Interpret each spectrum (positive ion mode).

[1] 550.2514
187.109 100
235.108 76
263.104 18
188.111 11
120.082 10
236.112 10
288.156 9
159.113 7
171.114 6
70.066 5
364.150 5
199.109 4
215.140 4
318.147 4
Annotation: Likely formula C25H35N5O9 ([M+H]+, ion C25H36N5O9+). Class: Polypeptides. It comes off at 159 s.
Assigned peaks: 70.066 C4H8N+; 159.113 C7H15N2O2+; 171.114 C8H15N2O2+; 187.109 C8H15N2O3+; 199.109 C9H15N2O3+; 215.140 C10H19N2O3+; 235.108 C12H15N2O3+; 263.104 C13H15N2O4+; 288.156 C12H22N3O5+; 318.147 C16H20N3O4+
Candidates for C25H35N5O9 [M+H]+, with the chance of each: CC(NC(=O)C1CCCN1C(=O)C(NC(=O)C(Cc1ccccc1)NC(=O)C(N)CC(=O)O)C(C)O)C(=O)O (in silico) (21%); not listed (79%)

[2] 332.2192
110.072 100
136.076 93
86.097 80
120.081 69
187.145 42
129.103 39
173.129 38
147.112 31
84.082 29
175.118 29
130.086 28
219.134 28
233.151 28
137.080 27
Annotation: Likely formula C15H29N3O5 ([M+H]+, ion C15H30N3O5+). It comes off at 164 s.
Assigned peaks: 84.082 C5H10N+; 86.097 C5H12N+; 110.072 C5H8N3+; 130.086 C6H12NO2+; 173.129 C8H17N2O2+ (C7H13NO3 lost); 187.145 C9H19N2O2+ (C6H11NO3 lost); 219.134 C9H19N2O4+ (C6H11NO lost); 233.151 C10H21N2O4+ (C5H9NO lost)

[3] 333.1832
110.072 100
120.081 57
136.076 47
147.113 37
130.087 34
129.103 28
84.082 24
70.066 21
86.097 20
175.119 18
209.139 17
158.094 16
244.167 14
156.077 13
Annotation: Composition C16H26N2NaO4+; not identified further. This ion alone may not settle the call. It comes off at 166 s.
Assigned peaks: 70.066 C4H8N+; 84.082 C5H10N+; 86.097 C5H12N+; 130.087 C6H12NO2+; 244.167 C14H23NNaO+ (C2H3NO3 lost)

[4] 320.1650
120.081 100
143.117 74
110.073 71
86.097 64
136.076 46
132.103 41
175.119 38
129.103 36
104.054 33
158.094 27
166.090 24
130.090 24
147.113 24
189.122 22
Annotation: Likely formula C13H25N3O4S ([M+H]+, ion C13H26N3O4S+). It comes off at 169 s.
Assigned peaks: 86.097 C5H12N+; 104.054 C4H10NS+; 110.073 C5H8N3+; 132.103 C6H14NO2+ (C7H12N2O2S lost); 158.094 C6H12N3O2+ (C7H14O2S lost); 166.090 C6H16NO2S+ (C7H10N2O2 lost)

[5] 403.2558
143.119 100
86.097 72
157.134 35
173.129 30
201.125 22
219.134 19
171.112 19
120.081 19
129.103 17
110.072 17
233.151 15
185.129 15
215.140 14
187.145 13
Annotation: Likely formula C18H34N4O6 ([M+H]+, ion C18H35N4O6+). It comes off at 171 s.
Assigned peaks: 86.097 C5H12N+; 110.072 C5H8N3+; 143.119 C7H15N2O+; 157.134 C8H17N2O+; 173.129 C8H17N2O2+; 185.129 C9H17N2O2+; 187.145 C9H19N2O2+; 201.125 C9H17N2O3+; 215.140 C10H19N2O3+ (C8H16N2O3 lost); 219.134 C9H19N2O4+ (C9H16N2O2 lost); 233.151 C10H21N2O4+ (C8H14N2O2 lost)

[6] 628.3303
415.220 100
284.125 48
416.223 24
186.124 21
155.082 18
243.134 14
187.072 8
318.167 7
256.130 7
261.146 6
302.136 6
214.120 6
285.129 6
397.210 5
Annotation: Likely formula C27H45N7O10 ([M+H]+, ion C27H46N7O10+). It comes off at 178 s.
Assigned peaks: 155.082 C7H11N2O2+; 186.124 C8H16N3O2+; 187.072 C7H11N2O4+; 214.120 C9H16N3O3+; 302.136 C12H20N3O6+
Candidates for C27H45N7O10 [M+H]+, with the chance of each: CCC(C)C(NC(=O)C(CCC(=O)O)NC(=O)CNC(=O)C1CCCN1C(=O)C(NC(=O)C(N)CC(N)=O)C(C)C)C(=O)O (in silico) (8%); CC(C)CC(NC(=O)C(CCC(=O)O)NC(=O)CNC(=O)C1CCCN1C(=O)C(NC(=O)C(N)CC(N)=O)C(C)C)C(=O)O (in silico) (3%); not listed (89%)

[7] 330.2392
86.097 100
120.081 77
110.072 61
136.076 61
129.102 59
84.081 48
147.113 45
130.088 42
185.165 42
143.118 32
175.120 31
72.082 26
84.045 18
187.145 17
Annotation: Likely formula C16H31N3O4 ([M+H]+, ion C16H32N3O4+). It comes off at 178 s.
Assigned peaks: 72.082 C4H10N+; 84.045 C4H6NO+; 84.081 C5H10N+; 86.097 C5H12N+; 110.072 C5H8N3+; 130.088 C6H12NO2+; 143.118 C7H15N2O+ (C9H17NO3 lost); 185.165 C10H21N2O+ (C6H11NO3 lost); 187.145 C9H19N2O2+ (C7H13NO2 lost)

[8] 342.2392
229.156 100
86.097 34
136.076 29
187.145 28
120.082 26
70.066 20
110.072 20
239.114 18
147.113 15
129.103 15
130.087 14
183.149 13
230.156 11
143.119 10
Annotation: Likely formula C17H31N3O4 ([M+H]+, ion C17H32N3O4+). It comes off at 184 s.
Assigned peaks: 70.066 C4H8N+; 86.097 C5H12N+; 110.072 C5H8N3+; 130.087 C6H12NO2+; 143.119 C7H15N2O+ (C10H17NO3 lost); 183.149 C10H19N2O+ (C7H13NO3 lost); 187.145 C9H19N2O2+ (C8H13NO2 lost); 229.156 C11H21N2O3+ (C6H11NO lost); 230.156 C15H20NO+ (C2H12N2O3 lost)

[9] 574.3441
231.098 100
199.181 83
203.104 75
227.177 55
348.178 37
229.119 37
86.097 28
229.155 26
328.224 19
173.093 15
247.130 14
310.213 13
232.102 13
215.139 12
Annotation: Likely formula C26H47N5O9 ([M+H]+, ion C26H48N5O9+). It comes off at 186 s.
Assigned peaks: 86.097 C5H12N+; 173.093 C7H13N2O3+; 199.181 C11H23N2O+; 203.104 C8H15N2O4+; 227.177 C12H23N2O2+; 229.119 C10H17N2O4+; 229.155 C11H21N2O3+; 231.098 C9H15N2O5+; 247.130 C10H19N2O5+; 310.213 C16H28N3O3+

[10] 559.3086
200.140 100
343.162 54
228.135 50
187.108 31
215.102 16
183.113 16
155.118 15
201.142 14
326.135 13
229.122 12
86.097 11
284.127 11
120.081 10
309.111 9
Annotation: Likely formula C24H42N6O9 ([M+H]+, ion C24H43N6O9+). It comes off at 189 s.
Assigned peaks: 86.097 C5H12N+; 183.113 C9H15N2O2+; 187.108 C8H15N2O3+; 200.140 C9H18N3O2+; 228.135 C10H18N3O3+; 229.122 C11H13N6+; 284.127 C12H18N3O5+; 309.111 C14H17N2O6+
Candidates for C24H42N6O9 [M+H]+, with the chance of each: CC(C)CC(NC(=O)C(N)CC(N)=O)C(=O)NC(CC(=O)O)C(=O)NC(C(=O)NC(C(=O)O)C(C)C)C(C)C (in silico) (15%); not listed (85%)

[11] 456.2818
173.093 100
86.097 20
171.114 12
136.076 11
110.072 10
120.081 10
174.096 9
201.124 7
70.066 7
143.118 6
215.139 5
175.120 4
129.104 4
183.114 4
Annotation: Composition C21H38N5O6+; not identified further. It comes off at 193 s.
Assigned peaks: 70.066 C4H8N+; 86.097 C5H12N+; 110.072 C5H8N3+; 143.118 C7H15N2O+; 171.114 C8H15N2O2+; 173.093 C7H13N2O3+; 183.114 C9H15N2O2+; 201.124 C9H17N2O3+

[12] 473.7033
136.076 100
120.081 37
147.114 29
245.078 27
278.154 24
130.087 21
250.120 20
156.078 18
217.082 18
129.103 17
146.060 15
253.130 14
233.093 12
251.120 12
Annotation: No confident match or formula. It comes off at 195 s.

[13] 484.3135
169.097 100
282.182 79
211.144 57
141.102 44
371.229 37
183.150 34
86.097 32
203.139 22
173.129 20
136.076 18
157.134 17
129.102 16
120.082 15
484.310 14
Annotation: Likely formula C23H41N5O6 ([M+H]+, ion C23H42N5O6+). Class: Polypeptides. It comes off at 196 s.
Assigned peaks: 86.097 C5H12N+; 141.102 C7H13N2O+; 169.097 C8H13N2O2+; 173.129 C8H17N2O2+; 183.150 C10H19N2O+; 203.139 C9H19N2O3+; 282.182 C14H24N3O3+; 371.229 C17H31N4O5+ (C6H11NO lost)

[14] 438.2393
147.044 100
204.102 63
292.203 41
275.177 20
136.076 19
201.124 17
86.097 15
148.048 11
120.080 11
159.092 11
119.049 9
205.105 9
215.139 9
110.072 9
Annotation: C25H31N3O4, [M+H]+: Dicoumaroyl Spermidine or an isomer (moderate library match). O=C(C=Cc1ccc(O)cc1)NCCCCNCCCNC(=O)C=Cc1ccc(O)cc1. It comes off at 206 s.
Assigned peaks: 119.049 C8H7O+; 147.044 C9H7O2+; 204.102 C12H14NO2+; 275.177 C16H23N2O2+ (C9H9NO2 lost); 292.203 C16H26N3O2+ (C9H6O2 lost)

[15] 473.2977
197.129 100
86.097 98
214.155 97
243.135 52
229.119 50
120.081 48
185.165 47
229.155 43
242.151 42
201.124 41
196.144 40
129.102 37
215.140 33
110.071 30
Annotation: Likely formula C22H40N4O7 ([M+H]+, ion C22H41N4O7+). It comes off at 208 s.
Assigned peaks: 86.097 C5H12N+; 110.071 C5H8N3+; 185.165 C10H21N2O+; 197.129 C10H17N2O2+; 201.124 C9H17N2O3+; 214.155 C10H20N3O2+; 215.140 C10H19N2O3+; 229.119 C10H17N2O4+; 229.155 C11H21N2O3+; 242.151 C11H20N3O3+; 243.135 C11H19N2O4+

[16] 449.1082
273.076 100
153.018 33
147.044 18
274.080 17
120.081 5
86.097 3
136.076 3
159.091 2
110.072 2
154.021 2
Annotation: Composition C21H21O11+; not identified further. Class: Flavonoids. It comes off at 212 s.
Assigned peaks: 147.044 C9H7O2+; 153.018 C7H5O4+; 273.076 C15H13O5+ (C6H8O6 lost)

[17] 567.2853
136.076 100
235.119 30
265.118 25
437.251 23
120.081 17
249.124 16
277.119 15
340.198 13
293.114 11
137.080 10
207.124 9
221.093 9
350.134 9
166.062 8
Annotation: Unassigned. It comes off at 226 s.

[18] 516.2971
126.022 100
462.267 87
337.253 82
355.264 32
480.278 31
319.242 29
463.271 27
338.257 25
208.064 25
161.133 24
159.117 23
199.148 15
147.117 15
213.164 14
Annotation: Likely formula C26H45NO7S ([M+H]+, ion C26H46NO7S+). Class: Steroids and steroid derivatives. It comes off at 229 s.
Assigned peaks: 126.022 C2H8NO3S+; 159.117 C12H15+; 161.133 C12H17+; 199.148 C15H19+; 208.064 C7H14NO4S+; 213.164 C16H21+; 319.242 C24H31+ (C2H15NO7S lost); 337.253 C24H33O+ (C2H13NO6S lost); 355.264 C24H35O2+ (C2H11NO5S lost); 480.278 C26H42NO5S+ (2 H2O lost)
Candidates for C26H45NO7S [M+H]+, with the chance of each: taurohyocholic acid, CC(CCC(=O)NCCS(=O)(=O)O)C1CCC2C3C(O)C(O)C4CC(O)CCC4(C)C3CCC12C (30%); CC(CCC(=O)NCCS(=O)(=O)O)C1CCC2C3(O)CCC4CC(O)CCC4(C)C3CC(O)C12C (5%); CC(CCC(=O)NCCS(=O)(=O)O)C1CCC2C3CC(O)C4CC(O)CCC4(C)C3CC(O)C12C (3%); not listed (62%)

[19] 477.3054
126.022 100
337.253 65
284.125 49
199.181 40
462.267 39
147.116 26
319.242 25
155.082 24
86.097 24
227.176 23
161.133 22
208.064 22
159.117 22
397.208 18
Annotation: No confident match or formula. It comes off at 231 s.

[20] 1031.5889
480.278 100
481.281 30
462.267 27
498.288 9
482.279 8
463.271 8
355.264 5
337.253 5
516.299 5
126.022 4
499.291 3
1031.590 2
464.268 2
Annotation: Composition C52H91N2O14S2+; not identified further. Class: Steroids and steroid derivatives. It comes off at 232 s.
Candidates for C26H45NO7S [2M+H]+, with the chance of each: taurohyocholic acid, CC(CCC(=O)NCCS(=O)(=O)O)C1CCC2C3C(O)C(O)C4CC(O)CCC4(C)C3CCC12C (30%); not listed (70%)

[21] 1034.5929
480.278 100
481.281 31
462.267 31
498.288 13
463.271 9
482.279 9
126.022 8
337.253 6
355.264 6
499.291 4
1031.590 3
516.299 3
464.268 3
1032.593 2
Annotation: Unassigned. It comes off at 234 s.

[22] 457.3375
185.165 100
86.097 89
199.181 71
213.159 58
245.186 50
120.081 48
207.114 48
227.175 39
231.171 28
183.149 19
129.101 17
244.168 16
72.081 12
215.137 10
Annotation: Likely formula C23H44N4O5 ([M+H]+, ion C23H45N4O5+). It comes off at 236 s.
Assigned peaks: 72.081 C4H10N+; 86.097 C5H12N+; 183.149 C10H19N2O+; 185.165 C10H21N2O+; 199.181 C11H23N2O+; 207.114 C11H15N2O2+; 213.159 C11H21N2O2+; 231.171 C11H23N2O3+; 244.168 C11H22N3O3+

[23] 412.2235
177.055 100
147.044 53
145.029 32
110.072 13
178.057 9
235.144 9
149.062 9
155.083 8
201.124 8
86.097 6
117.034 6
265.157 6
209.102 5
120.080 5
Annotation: Unassigned. It comes off at 239 s.

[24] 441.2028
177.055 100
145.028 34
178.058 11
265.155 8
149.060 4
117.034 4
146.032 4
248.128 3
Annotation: C24H28N2O6, seen as [M+H]+. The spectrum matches Diferuloyl putrescine, COc1cc(C=CC(=O)NCCCCNC(=O)C=Cc2ccc(O)c(OC)c2)ccc1O (MSI level 2). It comes off at 242 s.
Assigned peaks: 117.034 C8H5O+; 145.028 C9H5O2+; 149.060 C9H9O2+ (piece *C=Cc1ccc(O)c(OC)c1); 177.055 C10H9O3+ feruloyl acylium; 248.128 C14H18NO3+ (piece *CCCCNC(=O)C=Cc1ccc(O)c(OC)c1); 265.155 C14H21N2O3+ (piece *NCCCCNC(=O)C=Cc1ccc(O)c(OC)c1)

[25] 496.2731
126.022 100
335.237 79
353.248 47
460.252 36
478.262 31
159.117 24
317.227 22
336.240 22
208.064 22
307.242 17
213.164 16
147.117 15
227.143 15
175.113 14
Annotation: Composition C26H42NO6S+; not identified further. Class: Steroids and steroid derivatives. It comes off at 244 s.
Assigned peaks: 126.022 C2H8NO3S+; 159.117 C12H15+; 208.064 C7H14NO4S+; 213.164 C16H21+; 227.143 C16H19O+; 307.242 C23H31+ (C3H11NO6S lost); 317.227 C24H29+ (C2H13NO6S lost); 335.237 C24H31O+ (C2H11NO5S lost); 353.248 C24H33O2+ (C2H9NO4S lost); 460.252 C26H38NO4S+ (2 H2O lost); 478.262 C26H40NO5S+ (H2O lost)

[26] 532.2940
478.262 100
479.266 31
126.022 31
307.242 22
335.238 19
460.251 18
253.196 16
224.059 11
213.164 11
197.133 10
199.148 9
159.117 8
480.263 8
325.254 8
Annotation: Likely formula C26H45NO8S ([M+H]+, ion C26H46NO8S+). It comes off at 244 s.
Assigned peaks: 126.022 C2H8NO3S+; 159.117 C12H15+; 197.133 C15H17+; 199.148 C15H19+; 213.164 C16H21+; 224.059 C7H14NO5S+; 253.196 C19H25+; 307.242 C23H31+; 325.254 C23H33O+; 335.238 C24H31O+ (C2H15NO7S lost); 480.263 C22H42NO8S+ (C4H4 lost)
Candidates for C26H45NO8S [M+H]+, with the chance of each: CC(CC(O)C(=O)NCCS(=O)(=O)O)C1CCC2C3C(O)CC4CC(O)CCC4(C)C3CC(O)C12C (45%); CC(CC(O)C(=O)NCCS(=O)(=O)O)C1CC(O)C2C3C(O)CC4CC(O)CCC4(C)C3CCC12C (7%); not listed (48%)

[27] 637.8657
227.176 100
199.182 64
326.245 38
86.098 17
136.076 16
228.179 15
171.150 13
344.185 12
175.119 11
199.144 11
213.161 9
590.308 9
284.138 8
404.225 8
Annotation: No confident match or formula. It comes off at 244 s.

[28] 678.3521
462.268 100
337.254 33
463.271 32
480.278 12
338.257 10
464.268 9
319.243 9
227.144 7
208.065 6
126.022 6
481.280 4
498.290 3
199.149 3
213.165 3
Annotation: Likely formula C32H55NO12S ([M+H]+, ion C32H56NO12S+). Class: Steroids and steroid derivatives. It comes off at 248 s.
Assigned peaks: 126.022 C2H8NO3S+; 208.065 C7H14NO4S+; 227.144 C16H19O+; 319.243 C24H31+; 337.254 C24H33O+
Candidates for C32H55NO12S [M+H]+, with the chance of each: CC(CCC(=O)NCCS(=O)(=O)O)C1CCC2C3C(O)CC4CC(OC5OC(CO)C(O)C(O)C5O)CCC4(C)C3CC(O)C12C (43%); not listed (57%)

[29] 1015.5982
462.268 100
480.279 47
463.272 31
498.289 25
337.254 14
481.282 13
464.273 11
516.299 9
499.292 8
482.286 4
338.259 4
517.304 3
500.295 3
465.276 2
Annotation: No annotation. It comes off at 254 s.

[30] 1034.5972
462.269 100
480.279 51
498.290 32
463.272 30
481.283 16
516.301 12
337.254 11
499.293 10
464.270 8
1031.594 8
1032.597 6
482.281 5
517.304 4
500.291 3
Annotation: No confident match or formula. It comes off at 255 s.

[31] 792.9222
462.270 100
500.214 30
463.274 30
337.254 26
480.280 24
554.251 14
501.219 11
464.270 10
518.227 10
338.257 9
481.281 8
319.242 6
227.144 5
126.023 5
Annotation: Unknown. It comes off at 257 s.

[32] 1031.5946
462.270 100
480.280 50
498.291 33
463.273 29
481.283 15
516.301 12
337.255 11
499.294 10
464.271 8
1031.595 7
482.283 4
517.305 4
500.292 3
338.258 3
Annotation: Composition C52H91N2O14S2+; not identified further. Class: Steroids and steroid derivatives. It comes off at 262 s.

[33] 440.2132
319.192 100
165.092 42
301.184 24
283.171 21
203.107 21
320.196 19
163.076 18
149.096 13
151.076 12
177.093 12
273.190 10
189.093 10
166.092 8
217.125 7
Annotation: Composition C22H34NO6S+; not identified further. It comes off at 265 s.
Assigned peaks: 149.096 C10H13O+; 151.076 C9H11O2+; 163.076 C10H11O2+; 165.092 C10H13O2+; 177.093 C11H13O2+; 189.093 C12H13O2+; 203.107 C13H15O2+; 217.125 C14H17O2+; 273.190 C15H29O2S+ (C7H5NO4 lost); 283.171 C19H23O2+ (C3H11NO4S lost); 319.192 C19H27O4+ (C3H7NO2S lost)

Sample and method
Organism: Mus musculus
Acquired on: impact
Sample: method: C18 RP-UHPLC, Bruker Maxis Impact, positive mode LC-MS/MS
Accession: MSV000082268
